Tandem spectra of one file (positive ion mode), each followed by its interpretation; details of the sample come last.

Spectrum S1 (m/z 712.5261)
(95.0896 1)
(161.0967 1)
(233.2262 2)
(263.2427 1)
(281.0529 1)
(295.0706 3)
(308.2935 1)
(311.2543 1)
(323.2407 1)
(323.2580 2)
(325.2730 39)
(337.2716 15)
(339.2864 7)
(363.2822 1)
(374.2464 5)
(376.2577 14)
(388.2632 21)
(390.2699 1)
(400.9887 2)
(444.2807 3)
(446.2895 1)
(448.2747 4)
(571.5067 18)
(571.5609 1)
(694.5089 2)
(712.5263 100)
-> C40H75NO7P+; most likely C40H74NO7P as [M+H]+. No structure assigned. Likely class: Glycerophospholipids. Confidence 0.97. It comes off at 6.6 min.
Assigned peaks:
- m/z 233.2262 C17H29+
- m/z 323.2580 C20H35O3+
- m/z 325.2730 C20H37O3+
- m/z 571.5067 C38H67O3+ (loss of C2H8NO4P)
- m/z 712.5263 C40H75NO7P+ (precursor)

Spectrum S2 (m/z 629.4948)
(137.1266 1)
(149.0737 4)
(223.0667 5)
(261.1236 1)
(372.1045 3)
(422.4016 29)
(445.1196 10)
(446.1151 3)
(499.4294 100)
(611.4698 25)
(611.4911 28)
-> C35H69N2O5S+; most likely C35H68N2O5S as [M+H]+. No structure assigned. Confidence 0.96. It comes off at 6.6 min.
Assigned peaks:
- m/z 149.0737 C5H13N2OS+
- m/z 422.4016 C27H52NO2+
Structure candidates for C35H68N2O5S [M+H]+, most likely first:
- CCCCCCCCCCCCCCCCCCCCCCCC(=O)SCCNC(=O)CCNC(=O)C(O)C(C)(C)CO (in silico), p=11%
- something else, p=89%

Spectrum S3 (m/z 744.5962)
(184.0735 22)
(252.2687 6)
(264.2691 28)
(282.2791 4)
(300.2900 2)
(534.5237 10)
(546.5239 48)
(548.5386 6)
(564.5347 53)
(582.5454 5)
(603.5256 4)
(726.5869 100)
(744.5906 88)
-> Level 3: related to HexCer 35:1;O2, with +CH2O (+30.0106 Da). 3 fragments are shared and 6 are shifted. That gives C42H81NO9 ([M+H]+). The scaffold is a hypothesis. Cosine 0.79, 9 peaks. It comes off at 6.6 min.
Assigned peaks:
- m/z 252.2687 C17H34N+
- m/z 264.2691 C18H34N+
- m/z 282.2791 C18H36NO+
- m/z 300.2900 C18H38NO2+
- m/z 534.5237 C35H68NO2+
- m/z 546.5239 C36H68NO2+ (loss of C6H14O7)
- m/z 548.5386 C36H70NO2+ (loss of C6H12O7)
- m/z 564.5347 C36H70NO3+ (loss of C6H12O6)
- m/z 726.5869 C42H80NO8+ (loss of H2O)

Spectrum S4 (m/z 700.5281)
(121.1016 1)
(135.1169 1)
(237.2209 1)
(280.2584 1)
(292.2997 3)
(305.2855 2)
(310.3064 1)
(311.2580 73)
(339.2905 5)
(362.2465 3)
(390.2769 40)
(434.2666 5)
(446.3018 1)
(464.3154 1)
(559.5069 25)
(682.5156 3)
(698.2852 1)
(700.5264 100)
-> C39H75NO7P+; most likely C39H74NO7P as [M+H]+. No structure assigned. Likely class: Glycerophospholipids. Confidence 0.95. It comes off at 6.7 min.
Assigned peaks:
- m/z 311.2580 C19H35O3+
- m/z 339.2905 C21H39O3+
- m/z 390.2769 C20H41NO4P+
- m/z 434.2666 C21H41NO6P+
- m/z 559.5069 C37H67O3+ (loss of C2H8NO4P)
- m/z 700.5264 C39H75NO7P+ (precursor)

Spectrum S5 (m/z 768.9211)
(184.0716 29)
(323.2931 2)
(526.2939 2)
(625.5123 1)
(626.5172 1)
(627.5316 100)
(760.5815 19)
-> Not annotated. It comes off at 6.7 min.

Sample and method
Run details: run type: pooled QC; method: positive ion mode
Project: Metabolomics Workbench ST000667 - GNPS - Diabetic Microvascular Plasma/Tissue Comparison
